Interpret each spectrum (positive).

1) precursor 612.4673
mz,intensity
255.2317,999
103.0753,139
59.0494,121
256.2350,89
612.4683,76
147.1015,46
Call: Peaks explained: 255.2317 C16H31O2+, 103.0753 C5H11O2+. C31H66NO10+; most likely C31H62O10 as [M+NH4]+. No structure assigned. Likely class: Fatty Acyls. Estimated probability 0.99. Elutes at 8.2 min.
Chance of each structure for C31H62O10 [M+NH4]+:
  CCCCCCCCCCCCCC(=O)OCCOCCOCCOCCOCCOCCOCCOCCOC (in silico): 0.20
  something else: 0.80

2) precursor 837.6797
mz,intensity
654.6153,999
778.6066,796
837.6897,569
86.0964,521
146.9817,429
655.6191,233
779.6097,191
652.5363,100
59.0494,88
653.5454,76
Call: Assigned ions: 778.6066 C44H86NNaO6P+, 654.6153 C42H81NNaO2+. C47H95N2NaO6P+; most likely C47H95N2O6P as [M+Na]+. No structure assigned. Likely class: Sphingolipids. Estimated probability 0.93. Elutes at 9.3 min.

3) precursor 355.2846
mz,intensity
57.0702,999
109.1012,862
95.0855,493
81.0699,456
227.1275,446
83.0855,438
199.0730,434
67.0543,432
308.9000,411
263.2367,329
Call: Main product ions: 109.1012 C8H13+, 95.0855 C7H11+, 81.0699 C6H9+, 57.0702 C4H9+. Composition C21H39O4+; not identified further. Estimated probability 1.00. Elutes at 6.6 min.

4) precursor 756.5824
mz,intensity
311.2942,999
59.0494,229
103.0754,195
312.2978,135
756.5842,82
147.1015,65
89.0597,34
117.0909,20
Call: Assigned ions: 311.2942 C20H39O2+, 103.0754 C5H11O2+, 59.0494 C3H7O+. C39H82NO12+; most likely C39H78O12 as [M+NH4]+. No structure assigned. Estimated probability 0.93. Elutes at 9.3 min.
Chance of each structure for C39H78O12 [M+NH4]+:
  CCCCCCCCCCCCCCCCCC(=O)OCCOCCOCCOCCOCCOCCOCCOCCOCCOCCOC: 0.48
  something else: 0.52

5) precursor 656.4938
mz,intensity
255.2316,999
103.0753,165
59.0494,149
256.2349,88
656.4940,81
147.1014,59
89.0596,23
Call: Peaks explained: 255.2316 C16H31O2+, 147.1014 C7H15O3+, 103.0753 C5H11O2+, 59.0494 C3H7O+. C33H70NO11+; most likely C33H66O11 as [M+NH4]+. No structure assigned. Estimated probability 0.99. Elutes at 8.1 min.
Chance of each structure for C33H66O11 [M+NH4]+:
  CCCCCCCCCCCCCC(=O)OCCOCCOCCOCCOCCOCCOCCOCCOCCOC (in silico): 0.21
  something else: 0.79

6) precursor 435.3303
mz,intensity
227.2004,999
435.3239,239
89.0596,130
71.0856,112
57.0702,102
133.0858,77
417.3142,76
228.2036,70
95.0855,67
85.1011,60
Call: C23H47O7+; most likely C23H46O7 as [M+H]+. No structure assigned. Estimated probability 0.92. Elutes at 7.6 min.
Chance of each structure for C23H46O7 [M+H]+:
  CCCCCCCCCCCC(=O)OCCOCCOCCOCCOCCOC: 0.47
  something else: 0.53

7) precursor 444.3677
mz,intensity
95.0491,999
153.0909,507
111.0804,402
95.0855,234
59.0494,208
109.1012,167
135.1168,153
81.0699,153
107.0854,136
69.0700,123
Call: Main product ions: 153.0909 C9H13O2+, 111.0804 C7H11O+, 95.0491 C6H7O+. Tentative composition C25H50NO5+. Estimated probability 0.69. Elutes at 8.7 min.

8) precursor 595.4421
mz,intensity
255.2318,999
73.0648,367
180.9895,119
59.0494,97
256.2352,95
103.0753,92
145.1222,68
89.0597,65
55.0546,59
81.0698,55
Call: Composition C31H63O10+; not identified further. Another ion of the same compound would help confirm this. Estimated probability 0.96. Elutes at 8.2 min.

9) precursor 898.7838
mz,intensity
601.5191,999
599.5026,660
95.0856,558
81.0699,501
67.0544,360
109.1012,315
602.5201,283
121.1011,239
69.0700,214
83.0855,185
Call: Peaks explained: 601.5191 C39H69O4+, 599.5026 C39H67O4+, 109.1012 C8H13+, 95.0856 C7H11+, 81.0699 C6H9+, 67.0544 C5H7+. triacylglycerol; TG 54:5; C57H100O6; [M+NH4]+. Only the total of carbons and double bonds is known. Elutes at 9.7 min.

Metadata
Source given for the study: built environment
Acquired on: Q Exactive
Method: C18 positive ESI Q Exactive Plus
Surface location: elevatorFloor
Material: linoleum surface swab
Setting: office building
Extract: 50% ethanol
Data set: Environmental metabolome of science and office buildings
Keywords: built environment
